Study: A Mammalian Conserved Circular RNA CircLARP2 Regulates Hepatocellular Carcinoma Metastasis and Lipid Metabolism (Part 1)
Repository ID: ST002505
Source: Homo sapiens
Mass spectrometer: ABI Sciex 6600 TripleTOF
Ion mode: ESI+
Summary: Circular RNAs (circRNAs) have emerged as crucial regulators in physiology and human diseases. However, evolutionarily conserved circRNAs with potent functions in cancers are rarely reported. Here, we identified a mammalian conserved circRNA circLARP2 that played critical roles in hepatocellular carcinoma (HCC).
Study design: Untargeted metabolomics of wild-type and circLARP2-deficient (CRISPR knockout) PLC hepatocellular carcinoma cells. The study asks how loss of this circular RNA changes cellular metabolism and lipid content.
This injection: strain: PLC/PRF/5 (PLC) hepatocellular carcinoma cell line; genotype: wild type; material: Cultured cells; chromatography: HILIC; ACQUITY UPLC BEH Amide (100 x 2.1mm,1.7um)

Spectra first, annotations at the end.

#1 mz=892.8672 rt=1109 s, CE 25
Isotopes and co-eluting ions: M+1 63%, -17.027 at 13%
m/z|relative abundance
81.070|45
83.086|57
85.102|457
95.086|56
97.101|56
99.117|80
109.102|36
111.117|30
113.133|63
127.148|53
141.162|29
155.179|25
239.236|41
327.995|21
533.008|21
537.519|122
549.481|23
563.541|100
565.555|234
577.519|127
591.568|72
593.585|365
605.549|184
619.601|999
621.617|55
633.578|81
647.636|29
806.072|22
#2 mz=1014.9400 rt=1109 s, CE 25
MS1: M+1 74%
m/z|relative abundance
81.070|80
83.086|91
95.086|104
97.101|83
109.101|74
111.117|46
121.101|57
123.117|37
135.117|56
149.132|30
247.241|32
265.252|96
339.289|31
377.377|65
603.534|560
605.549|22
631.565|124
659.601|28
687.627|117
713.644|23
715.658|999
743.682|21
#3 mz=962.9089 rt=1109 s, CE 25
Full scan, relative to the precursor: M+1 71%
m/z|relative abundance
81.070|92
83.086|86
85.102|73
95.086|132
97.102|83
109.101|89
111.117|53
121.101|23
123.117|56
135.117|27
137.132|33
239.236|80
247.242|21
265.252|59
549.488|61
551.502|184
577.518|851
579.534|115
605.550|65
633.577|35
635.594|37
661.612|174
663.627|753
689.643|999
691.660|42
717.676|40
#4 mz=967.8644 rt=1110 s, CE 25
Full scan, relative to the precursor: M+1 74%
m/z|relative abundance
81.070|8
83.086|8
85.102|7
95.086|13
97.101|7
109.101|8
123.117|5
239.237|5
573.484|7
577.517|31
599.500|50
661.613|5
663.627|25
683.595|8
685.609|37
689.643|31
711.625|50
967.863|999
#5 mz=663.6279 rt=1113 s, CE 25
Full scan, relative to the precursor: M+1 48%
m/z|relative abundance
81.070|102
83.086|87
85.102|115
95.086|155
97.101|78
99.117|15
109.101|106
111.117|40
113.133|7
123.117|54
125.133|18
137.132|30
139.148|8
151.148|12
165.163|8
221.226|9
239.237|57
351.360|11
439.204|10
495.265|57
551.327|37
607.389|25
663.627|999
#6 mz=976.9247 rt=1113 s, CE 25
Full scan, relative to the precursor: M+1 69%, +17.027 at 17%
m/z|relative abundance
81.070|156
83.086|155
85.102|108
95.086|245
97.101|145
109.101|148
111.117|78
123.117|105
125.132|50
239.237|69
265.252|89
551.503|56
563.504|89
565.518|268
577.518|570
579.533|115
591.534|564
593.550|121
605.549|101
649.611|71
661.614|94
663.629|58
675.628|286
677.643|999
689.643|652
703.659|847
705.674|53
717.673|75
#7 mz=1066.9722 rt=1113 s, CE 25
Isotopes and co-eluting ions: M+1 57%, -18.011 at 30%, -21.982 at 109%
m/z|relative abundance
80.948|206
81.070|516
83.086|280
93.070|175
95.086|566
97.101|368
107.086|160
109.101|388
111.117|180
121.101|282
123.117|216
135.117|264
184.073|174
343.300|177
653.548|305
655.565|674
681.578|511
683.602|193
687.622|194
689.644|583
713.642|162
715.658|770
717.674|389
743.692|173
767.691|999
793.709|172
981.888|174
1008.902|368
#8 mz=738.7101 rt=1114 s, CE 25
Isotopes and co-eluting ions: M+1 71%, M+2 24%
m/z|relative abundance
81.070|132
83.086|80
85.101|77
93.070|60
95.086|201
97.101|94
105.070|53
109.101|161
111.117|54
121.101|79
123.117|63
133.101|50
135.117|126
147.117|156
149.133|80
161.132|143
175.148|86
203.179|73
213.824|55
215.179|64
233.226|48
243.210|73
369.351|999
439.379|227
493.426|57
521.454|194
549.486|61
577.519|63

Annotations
1 (892.8672): Tentative composition C57H114NO5+.
Peaks: 81.070 C6H9+; 83.086 C6H11+; 85.102 C6H13+; 95.086 C7H11+; 97.101 C7H13+; 99.117 C7H15+; 113.133 C8H17+; 127.148 C9H19+; 563.541 C37H71O3+; 565.555 C37H73O3+; 619.601 C41H79O3+; 621.617 C41H81O3+
2 (1014.9400): [M+NH4]+ of TG 62:3, C65H120O6 (rule-based lipid annotation).
Peaks: 81.070 C6H9+; 83.086 C6H11+; 95.086 C7H11+; 97.101 C7H13+; 109.101 C8H13+; 111.117 C8H15+; 121.101 C9H13+; 135.117 C10H15+; 265.252 C18H33O+; 603.534 C39H71O4+; 631.565 C41H75O4+; 687.627 C45H83O4+; 715.658 C47H87O4+
3 (962.9089): Lipid: TG 58:1 (C61H116O6, [M+NH4]+). Only the total of carbons and double bonds is known.
Peaks: 81.070 C6H9+; 83.086 C6H11+; 85.102 C6H13+; 95.086 C7H11+; 97.102 C7H13+; 109.101 C8H13+; 111.117 C8H15+; 123.117 C9H15+; 239.236 C16H31O+; 265.252 C18H33O+; 549.488 C35H65O4+; 551.502 C35H67O4+; 577.518 C37H69O4+; 579.534 C37H71O4+; 605.550 C39H73O4+; 661.612 C43H81O4+; 663.627 C43H83O4+; 689.643 C45H85O4+; 691.660 C45H87O4+
4 (967.8644): Tentative composition C61H116NaO6+.
Peaks: 81.070 C6H9+; 83.086 C6H11+; 85.102 C6H13+; 95.086 C7H11+; 97.101 C7H13+; 109.101 C8H13+; 123.117 C9H15+; 239.237 C16H31O+; 573.484 C35H66NaO4+; 577.517 C35H70NaO4+; 599.500 C37H68NaO4+; 683.595 C43H80NaO4+; 711.625 C45H84NaO4+; 967.863 C61H116NaO6+ precursor
5 (663.6279): Level 4: C43H83O4+. Possibly an in-source product of 3.
Peaks: 81.070 C6H9+; 83.086 C6H11+; 85.102 C6H13+; 95.086 C7H11+; 97.101 C7H13+; 99.117 C7H15+; 109.101 C8H13+; 111.117 C8H15+; 113.133 C8H17+; 123.117 C9H15+; 125.133 C9H17+; 137.132 C10H17+; 139.148 C10H19+; 151.148 C11H19+; 165.163 C12H21+; 221.226 C16H29+; 239.237 C16H31O+; 663.627 C43H83O4+ precursor
6 (976.9247): Level 3: TG 59:1 | C62H118O6 | [M+NH4]+. Only the total of carbons and double bonds is known.
Peaks: 81.070 C6H9+; 83.086 C6H11+; 85.102 C6H13+; 95.086 C7H11+; 97.101 C7H13+; 109.101 C8H13+; 111.117 C8H15+; 123.117 C9H15+; 125.132 C9H17+; 239.237 C16H31O+; 265.252 C18H33O+; 551.503 C35H67O4+; 563.504 C36H67O4+; 565.518 C36H69O4+; 577.518 C37H69O4+; 591.534 C38H71O4+; 593.550 C38H73O4+; 661.614 C43H81O4+; 663.629 C43H83O4+; 675.628 C44H83O4+; 677.643 C44H85O4+; 689.643 C45H85O4+; 703.659 C46H87O4+; 705.674 C46H89O4+
7 (1066.9722): Ion C69H128NO6+, likely [M+NH4]+ of C69H124O6; structure open.
Peaks: 81.070 C6H9+; 83.086 C6H11+; 93.070 C7H9+; 95.086 C7H11+; 97.101 C7H13+; 107.086 C8H11+; 109.101 C8H13+; 111.117 C8H15+; 121.101 C9H13+; 123.117 C9H15+; 135.117 C10H15+; 184.073 C9H12O4+•; 343.300 C24H39O+; 655.565 C43H75O4+; 689.644 C45H85O4+; 717.674 C47H89O4+; 743.692 C49H91O4+; 767.691 C51H91O4+; 793.709 C53H93O4+
8 (738.7101): [M+NH4]+ of CE 23:1, C50H88O2 (rule-based lipid annotation).
Peaks: 81.070 C6H9+; 83.086 C6H11+; 85.101 C6H13+; 93.070 C7H9+; 95.086 C7H11+; 97.101 C7H13+; 105.070 C8H9+; 109.101 C8H13+; 111.117 C8H15+; 121.101 C9H13+; 123.117 C9H15+; 133.101 C10H13+; 135.117 C10H15+; 147.117 C11H15+; 149.133 C11H17+; 161.132 C12H17+; 175.148 C13H19+; 203.179 C15H23+; 215.179 C16H23+; 233.226 C17H29+; 243.210 C18H27+; 369.351 C27H45+
